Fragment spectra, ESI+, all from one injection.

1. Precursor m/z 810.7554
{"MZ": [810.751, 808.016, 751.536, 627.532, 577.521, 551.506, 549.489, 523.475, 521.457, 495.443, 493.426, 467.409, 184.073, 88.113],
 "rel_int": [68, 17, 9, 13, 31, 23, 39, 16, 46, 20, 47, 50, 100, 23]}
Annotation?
Precursor ion composition C50H100NO6+; no structure assigned. tR 588 s.
Assigned peaks: 184.073 C9H12O4+• | 467.409 C29H55O4+ | 495.443 C31H59O4+ | 551.506 C35H67O4+ | 810.751 C50H100NO6+ precursor

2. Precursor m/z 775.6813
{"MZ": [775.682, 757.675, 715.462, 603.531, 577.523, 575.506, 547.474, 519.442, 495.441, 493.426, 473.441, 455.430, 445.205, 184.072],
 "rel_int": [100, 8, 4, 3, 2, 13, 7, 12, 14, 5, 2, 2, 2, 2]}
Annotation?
Ion C49H91O6+, likely [M+H]+ of C49H90O6; structure open. Class: Glycerolipids. (p = 0.97). tR 593 s.
Assigned peaks: 184.072 C9H12O4+• | 493.426 C31H57O4+ | 495.441 C31H59O4+ | 519.442 C33H59O4+ | 547.474 C35H63O4+ | 603.531 C39H71O4+ | 775.682 C49H91O6+ precursor

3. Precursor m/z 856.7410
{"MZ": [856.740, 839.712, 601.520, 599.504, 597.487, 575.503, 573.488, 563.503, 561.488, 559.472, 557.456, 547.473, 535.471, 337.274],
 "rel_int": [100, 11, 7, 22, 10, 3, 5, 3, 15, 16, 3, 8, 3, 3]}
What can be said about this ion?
[M+NH4]+ of TG 51:5, C54H94O6 (rule-based lipid annotation). Sum composition; the individual chains are not resolved. tR 596 s.
Assigned peaks: 337.274 C21H37O3+ | 535.471 C34H63O4+ | 547.473 C35H63O4+ | 557.456 C36H61O4+ | 559.472 C36H63O4+ | 561.488 C36H65O4+ | 563.503 C36H67O4+ | 573.488 C37H65O4+ | 575.503 C37H67O4+ | 597.487 C39H65O4+ | 599.504 C39H67O4+ | 601.520 C39H69O4+ | 839.712 C54H95O6+ (loss of NH3) | 856.740 C54H98NO6+ precursor

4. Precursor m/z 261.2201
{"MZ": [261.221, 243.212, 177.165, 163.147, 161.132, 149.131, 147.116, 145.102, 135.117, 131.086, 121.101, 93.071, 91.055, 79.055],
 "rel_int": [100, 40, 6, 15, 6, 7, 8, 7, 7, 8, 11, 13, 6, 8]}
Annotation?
Composition C18H29O+; not identified further. (p = 1.00). tR 602 s.
Assigned peaks: 79.055 C6H7+ | 91.055 C7H7+ | 93.071 C7H9+ | 121.101 C9H13+ | 131.086 C10H11+ | 135.117 C10H15+ | 145.102 C11H13+ | 147.116 C11H15+ | 149.131 C11H17+ | 161.132 C12H17+ | 163.147 C12H19+ (loss of C6H10O) | 243.212 C18H27+ (loss of H2O) | 261.221 C18H29O+ precursor

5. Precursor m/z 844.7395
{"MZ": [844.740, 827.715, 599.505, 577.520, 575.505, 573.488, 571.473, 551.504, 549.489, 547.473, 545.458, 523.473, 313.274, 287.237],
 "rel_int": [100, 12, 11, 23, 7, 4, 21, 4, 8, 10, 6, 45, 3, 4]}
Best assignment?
Composition C53H98NO6+; not identified further. Class: Glycerolipids. (p = 0.99). tR 605 s.
Assigned peaks: 287.237 C20H31O+ | 313.274 C19H37O3+ | 545.458 C35H61O4+ | 547.473 C35H63O4+ | 549.489 C35H65O4+ | 551.504 C35H67O4+ | 571.473 C37H63O4+ | 573.488 C37H65O4+ | 575.505 C37H67O4+ | 577.520 C37H69O4+ | 599.505 C39H67O4+ | 827.715 C53H95O6+ (loss of NH3) | 844.740 C53H98NO6+ precursor

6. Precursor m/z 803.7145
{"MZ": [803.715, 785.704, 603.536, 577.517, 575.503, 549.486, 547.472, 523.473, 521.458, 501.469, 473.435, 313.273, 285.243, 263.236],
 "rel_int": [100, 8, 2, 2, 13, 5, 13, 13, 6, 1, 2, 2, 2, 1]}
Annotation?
Ion C51H95O6+, likely [M+H]+ of C51H94O6; structure open. Class: Glycerolipids. (p = 0.98). tR 608 s.
Assigned peaks: 263.236 C18H31O+ | 285.243 C17H33O3+ | 313.273 C19H37O3+ | 473.435 C32H57O2+ | 521.458 C33H61O4+ | 523.473 C33H63O4+ | 547.472 C35H63O4+ | 549.486 C35H65O4+ | 575.503 C37H67O4+ | 577.517 C37H69O4+ | 603.536 C39H71O4+ | 785.704 C51H93O5+ (loss of H2O) | 803.715 C51H95O6+ precursor

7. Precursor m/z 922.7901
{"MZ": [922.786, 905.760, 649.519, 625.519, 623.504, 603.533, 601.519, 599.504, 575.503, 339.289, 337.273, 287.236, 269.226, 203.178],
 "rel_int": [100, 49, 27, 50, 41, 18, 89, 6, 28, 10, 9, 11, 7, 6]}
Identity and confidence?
[M+NH4]+ of TG 56:7, C59H100O6 (rule-based lipid annotation). tR 611 s.
Assigned peaks: 203.178 C15H23+ | 269.226 C20H29+ | 287.236 C20H31O+ | 337.273 C21H37O3+ | 339.289 C21H39O3+ | 575.503 C37H67O4+ | 599.504 C39H67O4+ | 601.519 C39H69O4+ | 603.533 C39H71O4+ | 623.504 C41H67O4+ | 625.519 C41H69O4+ | 649.519 C43H69O4+ | 905.760 C59H101O6+ (loss of NH3) | 922.786 C59H104NO6+ precursor

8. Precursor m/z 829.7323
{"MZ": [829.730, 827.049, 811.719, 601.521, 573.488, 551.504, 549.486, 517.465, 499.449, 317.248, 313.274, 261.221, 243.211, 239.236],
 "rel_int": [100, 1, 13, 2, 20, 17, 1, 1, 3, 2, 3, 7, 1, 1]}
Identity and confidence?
Ion C53H97O6+, likely [M+H]+ of C53H96O6; structure open. Class: Glycerolipids. (p = 0.99). tR 614 s.
Assigned peaks: 239.236 C16H31O+ | 243.211 C18H27+ | 261.221 C18H29O+ | 313.274 C19H37O3+ | 317.248 C21H33O2+ | 499.449 C34H59O2+ | 549.486 C35H65O4+ | 551.504 C35H67O4+ | 573.488 C37H65O4+ | 601.521 C39H69O4+ | 811.719 C53H95O5+ (loss of H2O) | 829.730 C53H97O6+ precursor

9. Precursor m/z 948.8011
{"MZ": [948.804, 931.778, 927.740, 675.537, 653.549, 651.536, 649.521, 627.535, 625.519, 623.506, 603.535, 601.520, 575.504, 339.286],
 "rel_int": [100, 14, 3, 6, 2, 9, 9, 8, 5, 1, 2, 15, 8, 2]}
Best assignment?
Composition C61H106NO6+; not identified further. Class: Glycerolipids. (p = 1.00). tR 614 s.
Assigned peaks: 339.286 C21H39O3+ | 575.504 C37H67O4+ | 603.535 C39H71O4+ | 623.506 C41H67O4+ | 625.519 C41H69O4+ | 627.535 C41H71O4+ | 649.521 C43H69O4+ | 651.536 C43H71O4+ | 653.549 C43H73O4+ | 675.537 C45H71O4+ | 931.778 C61H103O6+ (loss of NH3) | 948.804 C61H106NO6+ precursor

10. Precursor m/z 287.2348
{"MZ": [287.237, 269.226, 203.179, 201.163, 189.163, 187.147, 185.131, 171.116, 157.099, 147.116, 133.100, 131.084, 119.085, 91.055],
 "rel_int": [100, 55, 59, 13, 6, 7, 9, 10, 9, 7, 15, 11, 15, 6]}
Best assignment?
Composition C20H31O+; not identified further. (p = 1.00). tR 623 s.
Assigned peaks: 119.085 C9H11+ | 131.084 C10H11+ | 133.100 C10H13+ | 147.116 C11H15+ | 171.116 C13H15+ | 185.131 C14H17+ | 187.147 C14H19+ | 189.163 C14H21+ (loss of C6H10O) | 201.163 C15H21+ (loss of C5H10O) | 203.179 C15H23+ (loss of C5H8O) | 269.226 C20H29+ (loss of H2O) | 287.237 C20H31O+ precursor

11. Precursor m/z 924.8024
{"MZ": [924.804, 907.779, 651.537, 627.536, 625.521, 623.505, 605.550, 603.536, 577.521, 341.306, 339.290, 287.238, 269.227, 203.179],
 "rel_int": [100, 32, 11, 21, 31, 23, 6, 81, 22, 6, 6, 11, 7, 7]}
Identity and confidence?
Composition C59H106NO6+; not identified further. Class: Glycerolipids. (p = 0.99). tR 624 s.
Assigned peaks: 203.179 C15H23+ | 269.227 C20H29+ | 287.238 C20H31O+ | 339.290 C21H39O3+ | 341.306 C21H41O3+ | 605.550 C39H73O4+ | 623.505 C41H67O4+ | 625.521 C41H69O4+ | 627.536 C41H71O4+ | 651.537 C43H71O4+ | 924.804 C59H106NO6+ precursor

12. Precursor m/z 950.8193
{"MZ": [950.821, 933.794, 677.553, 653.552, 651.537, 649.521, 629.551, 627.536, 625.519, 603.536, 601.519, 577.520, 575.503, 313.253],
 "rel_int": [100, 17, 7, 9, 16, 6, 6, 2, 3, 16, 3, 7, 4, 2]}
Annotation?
Composition C61H108NO6+; not identified further. Class: Glycerolipids. (p = 1.00). tR 625 s.
Assigned peaks: 313.253 C22H33O+ | 575.503 C37H67O4+ | 577.520 C37H69O4+ | 601.519 C39H69O4+ | 625.519 C41H69O4+ | 627.536 C41H71O4+ | 629.551 C41H73O4+ | 649.521 C43H69O4+ | 651.537 C43H71O4+ | 653.552 C43H73O4+ | 677.553 C45H73O4+ | 933.794 C61H105O6+ (loss of NH3) | 950.821 C61H108NO6+ precursor

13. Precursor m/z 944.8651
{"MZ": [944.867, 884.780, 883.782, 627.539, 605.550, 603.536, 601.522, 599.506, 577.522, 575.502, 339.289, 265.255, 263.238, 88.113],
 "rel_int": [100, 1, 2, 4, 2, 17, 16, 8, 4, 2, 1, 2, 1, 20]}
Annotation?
Composition C60H114NO6+; not identified further. Class: Glycerolipids. (p = 0.93). tR 627 s.
Assigned peaks: 339.289 C21H39O3+ | 575.502 C37H67O4+ | 601.522 C39H69O4+ | 603.536 C39H71O4+ | 605.550 C39H73O4+ | 944.867 C60H114NO6+ precursor

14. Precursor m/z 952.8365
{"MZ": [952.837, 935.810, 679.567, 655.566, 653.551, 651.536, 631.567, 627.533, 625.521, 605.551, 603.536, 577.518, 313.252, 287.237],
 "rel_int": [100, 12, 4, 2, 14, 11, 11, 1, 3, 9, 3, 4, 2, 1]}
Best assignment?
Composition C61H110NO6+; not identified further. Class: Glycerolipids. (p = 1.00). tR 637 s.
Assigned peaks: 287.237 C20H31O+ | 313.252 C22H33O+ | 577.518 C37H69O4+ | 605.551 C39H73O4+ | 625.521 C41H69O4+ | 627.533 C41H71O4+ | 651.536 C43H71O4+ | 653.551 C43H73O4+ | 655.566 C43H75O4+ | 679.567 C45H75O4+ | 935.810 C61H107O6+ (loss of NH3) | 952.837 C61H110NO6+ precursor

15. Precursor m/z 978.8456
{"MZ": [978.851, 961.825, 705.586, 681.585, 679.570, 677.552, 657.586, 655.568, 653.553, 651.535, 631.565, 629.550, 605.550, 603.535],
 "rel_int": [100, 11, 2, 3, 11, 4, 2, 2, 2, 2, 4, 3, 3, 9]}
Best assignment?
Composition C63H112NO6+; not identified further. Class: Glycerolipids. (p = 0.98). tR 637 s.
Assigned peaks: 603.535 C39H71O4+ | 605.550 C39H73O4+ | 629.550 C41H73O4+ | 631.565 C41H75O4+ | 651.535 C43H71O4+ | 655.568 C43H75O4+ | 677.552 C45H73O4+ | 679.570 C41H77NO6+• | 705.586 C43H79NO6+• | 961.825 C63H109O6+ (loss of NH3) | 978.851 C63H112NO6+ precursor

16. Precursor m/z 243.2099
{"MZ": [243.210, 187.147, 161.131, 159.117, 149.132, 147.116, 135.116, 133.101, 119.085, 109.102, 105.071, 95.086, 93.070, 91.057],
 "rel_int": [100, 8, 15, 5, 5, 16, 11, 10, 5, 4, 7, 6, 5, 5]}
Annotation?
Composition C18H27+; not identified further. (p = 1.00). tR 644 s.
Assigned peaks: 93.070 C7H9+ | 95.086 C7H11+ | 105.071 C8H9+ | 109.102 C8H13+ | 119.085 C9H11+ | 133.101 C10H13+ | 135.116 C10H15+ | 147.116 C11H15+ (loss of C7H12) | 149.132 C11H17+ (loss of C7H10) | 159.117 C12H15+ (loss of C6H12) | 161.131 C12H17+ (loss of C6H10) | 187.147 C14H19+ (loss of C4H8) | 243.210 C18H27+ precursor

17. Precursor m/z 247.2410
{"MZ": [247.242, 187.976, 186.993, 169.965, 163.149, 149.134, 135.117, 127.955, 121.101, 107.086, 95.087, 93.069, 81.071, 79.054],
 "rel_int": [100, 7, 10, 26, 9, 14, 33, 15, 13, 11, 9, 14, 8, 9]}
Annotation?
Composition C18H31+; not identified further. (p = 0.91). tR 644 s.
Assigned peaks: 79.054 C6H7+ | 81.071 C6H9+ | 93.069 C7H9+ | 107.086 C8H11+ | 121.101 C9H13+ | 135.117 C10H15+ | 247.242 C18H31+ precursor

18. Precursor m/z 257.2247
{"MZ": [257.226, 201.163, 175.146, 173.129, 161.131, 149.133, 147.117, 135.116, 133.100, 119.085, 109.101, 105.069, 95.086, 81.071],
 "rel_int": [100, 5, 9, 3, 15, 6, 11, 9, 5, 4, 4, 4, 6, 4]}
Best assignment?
Composition C19H29+; not identified further. Class: Steroids and steroid derivatives. (p = 1.00). tR 644 s.
Assigned peaks: 95.086 C7H11+ | 105.069 C8H9+ | 109.101 C8H13+ | 119.085 C9H11+ | 133.100 C10H13+ | 135.116 C10H15+ | 147.117 C11H15+ | 149.133 C11H17+ | 161.131 C12H17+ (loss of C7H12) | 201.163 C15H21+ (loss of C4H8) | 257.226 C19H29+ precursor
Structure candidates, most likely first: 0.17 Androstane-3,17-diol, CC12CCC3C(CCC4CC(O)CCC43C)C1CCC2O as [M+H-2H2O]+ | 0.09 CC12CCCC1C1CC=C3CC(O)CCC3(C)C1CC2 as [M+H-H2O]+ | 0.09 CC12CCCC=C1CCC1C2CCC2(C)C(O)CCC12 as [M+H-H2O]+ | 0.65 something else

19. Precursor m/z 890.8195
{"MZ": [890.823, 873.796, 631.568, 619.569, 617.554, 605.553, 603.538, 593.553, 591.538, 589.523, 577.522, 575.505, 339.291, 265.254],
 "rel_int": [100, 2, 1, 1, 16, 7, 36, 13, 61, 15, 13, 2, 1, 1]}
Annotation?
Precursor ion composition C56H108NO6+; no structure assigned. tR 645 s.
Assigned peaks: 593.553 C38H73O4+ | 890.823 C56H108NO6+ precursor

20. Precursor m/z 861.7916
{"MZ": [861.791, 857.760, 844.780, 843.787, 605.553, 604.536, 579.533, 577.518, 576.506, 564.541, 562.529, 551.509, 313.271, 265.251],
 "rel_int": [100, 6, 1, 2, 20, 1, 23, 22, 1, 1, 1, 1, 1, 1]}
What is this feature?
Ion C55H105O6+, likely [M+H]+ of C55H104O6; structure open. Class: Glycerolipids. (p = 0.96). tR 648 s.
Assigned peaks: 265.251 C18H33O+ | 577.518 C37H69O4+ | 579.533 C37H71O4+ | 605.553 C39H73O4+ | 861.791 C55H105O6+ precursor

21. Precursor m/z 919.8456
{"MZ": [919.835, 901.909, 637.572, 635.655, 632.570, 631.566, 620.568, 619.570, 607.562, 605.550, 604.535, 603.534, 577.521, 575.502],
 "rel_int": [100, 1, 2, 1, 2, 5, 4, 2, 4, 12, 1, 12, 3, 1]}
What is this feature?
Composition C57H111N2O6+; not identified further. Another ion of the same compound would help confirm this. (p = 0.96). tR 650 s.
Assigned peaks: 575.502 C37H67O4+ | 577.521 C37H69O4+ | 603.534 C39H71O4+ | 605.550 C39H73O4+ | 607.562 C39H75O4+ | 631.566 C41H75O4+ | 637.572 C40H77O5+ | 919.835 C57H111N2O6+ precursor

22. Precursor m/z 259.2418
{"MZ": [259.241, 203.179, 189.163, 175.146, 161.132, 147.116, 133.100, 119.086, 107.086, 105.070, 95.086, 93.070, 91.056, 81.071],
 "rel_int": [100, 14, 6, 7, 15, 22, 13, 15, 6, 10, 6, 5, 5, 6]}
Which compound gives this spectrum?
Composition C19H31+; not identified further. (p = 0.95). tR 656 s.
Assigned peaks: 81.071 C6H9+ | 93.070 C7H9+ | 95.086 C7H11+ | 105.070 C8H9+ | 107.086 C8H11+ | 119.086 C9H11+ | 133.100 C10H13+ | 147.116 C11H15+ | 161.132 C12H17+ (loss of C7H14) | 189.163 C14H21+ (loss of C5H10) | 203.179 C15H23+ (loss of C4H8) | 259.241 C19H31+ precursor

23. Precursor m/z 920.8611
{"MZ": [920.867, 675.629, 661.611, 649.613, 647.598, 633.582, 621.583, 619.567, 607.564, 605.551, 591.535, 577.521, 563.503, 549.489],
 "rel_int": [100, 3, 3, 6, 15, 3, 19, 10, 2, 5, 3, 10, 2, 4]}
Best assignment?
Lipid: TG 55:1 (C58H110O6, [M+NH4]+). Only the total of carbons and double bonds is known. tR 670 s.
Assigned peaks: 549.489 C35H65O4+ | 563.503 C36H67O4+ | 577.521 C37H69O4+ | 591.535 C38H71O4+ | 605.551 C39H73O4+ | 607.564 C39H75O4+ | 619.567 C40H75O4+ | 621.583 C40H77O4+ | 633.582 C41H77O4+ | 647.598 C42H79O4+ | 649.613 C42H81O4+ | 661.611 C43H81O4+ | 675.629 C44H83O4+ | 920.867 C58H114NO6+ precursor

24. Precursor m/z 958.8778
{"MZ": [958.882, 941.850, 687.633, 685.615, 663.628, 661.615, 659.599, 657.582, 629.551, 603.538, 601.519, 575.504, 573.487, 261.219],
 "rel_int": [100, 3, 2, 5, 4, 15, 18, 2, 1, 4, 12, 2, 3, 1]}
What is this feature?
Composition C61H116NO6+; not identified further. Class: Glycerolipids. (p = 1.00). tR 670 s.
Assigned peaks: 573.487 C37H65O4+ | 575.504 C37H67O4+ | 601.519 C39H69O4+ | 629.551 C41H73O4+ | 657.582 C43H77O4+ | 659.599 C43H79O4+ | 661.615 C43H81O4+ | 663.628 C43H83O4+ | 685.615 C45H81O4+ | 941.850 C61H113O6+ (loss of NH3) | 958.882 C61H116NO6+ precursor

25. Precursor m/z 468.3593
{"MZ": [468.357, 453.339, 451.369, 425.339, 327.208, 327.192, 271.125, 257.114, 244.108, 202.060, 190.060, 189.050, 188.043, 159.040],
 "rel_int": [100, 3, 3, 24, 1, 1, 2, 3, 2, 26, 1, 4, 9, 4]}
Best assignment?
No confident match or formula. tR 676 s.

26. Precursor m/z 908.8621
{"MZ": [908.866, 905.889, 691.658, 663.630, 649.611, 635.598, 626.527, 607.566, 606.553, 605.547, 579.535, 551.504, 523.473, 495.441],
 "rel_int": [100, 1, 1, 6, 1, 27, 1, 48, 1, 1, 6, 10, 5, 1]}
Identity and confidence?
Level 3: TG 54:0 | C57H110O6 | [M+NH4]+. tR 677 s.
Assigned peaks: 523.473 C33H63O4+ | 551.504 C35H67O4+ | 579.535 C37H71O4+ | 607.566 C39H75O4+ | 635.598 C41H79O4+ | 663.630 C43H83O4+ | 908.866 C57H114NO6+ precursor

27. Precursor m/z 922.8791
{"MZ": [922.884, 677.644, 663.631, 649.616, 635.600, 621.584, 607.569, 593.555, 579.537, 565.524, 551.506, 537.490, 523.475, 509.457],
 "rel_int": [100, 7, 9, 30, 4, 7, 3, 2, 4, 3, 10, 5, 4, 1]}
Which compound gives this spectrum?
Level 3: TG 55:0 | C58H112O6 | [M+NH4]+. tR 683 s.
Assigned peaks: 509.457 C32H61O4+ | 537.490 C34H65O4+ | 551.506 C35H67O4+ | 579.537 C37H71O4+ | 621.584 C40H77O4+ | 649.616 C42H81O4+ | 663.631 C43H83O4+ | 677.644 C44H85O4+ | 922.884 C58H116NO6+ precursor

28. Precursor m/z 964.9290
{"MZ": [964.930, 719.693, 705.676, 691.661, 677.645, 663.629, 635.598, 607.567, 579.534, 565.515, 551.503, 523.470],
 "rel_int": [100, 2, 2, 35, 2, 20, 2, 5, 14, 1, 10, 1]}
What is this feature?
Level 3: TG 58:0 | C61H118O6 | [M+NH4]+. tR 708 s.
Assigned peaks: 551.503 C35H67O4+ | 579.534 C37H71O4+ | 607.567 C39H75O4+ | 635.598 C41H79O4+ | 663.629 C43H83O4+ | 677.645 C44H85O4+ | 691.661 C45H87O4+ | 705.676 C46H89O4+ | 719.693 C47H91O4+ | 964.930 C61H122NO6+ precursor

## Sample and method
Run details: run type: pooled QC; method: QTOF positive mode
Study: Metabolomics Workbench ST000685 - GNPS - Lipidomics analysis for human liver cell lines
Tags: Metabolomics Workbench, ST000685, MS analysis
Repository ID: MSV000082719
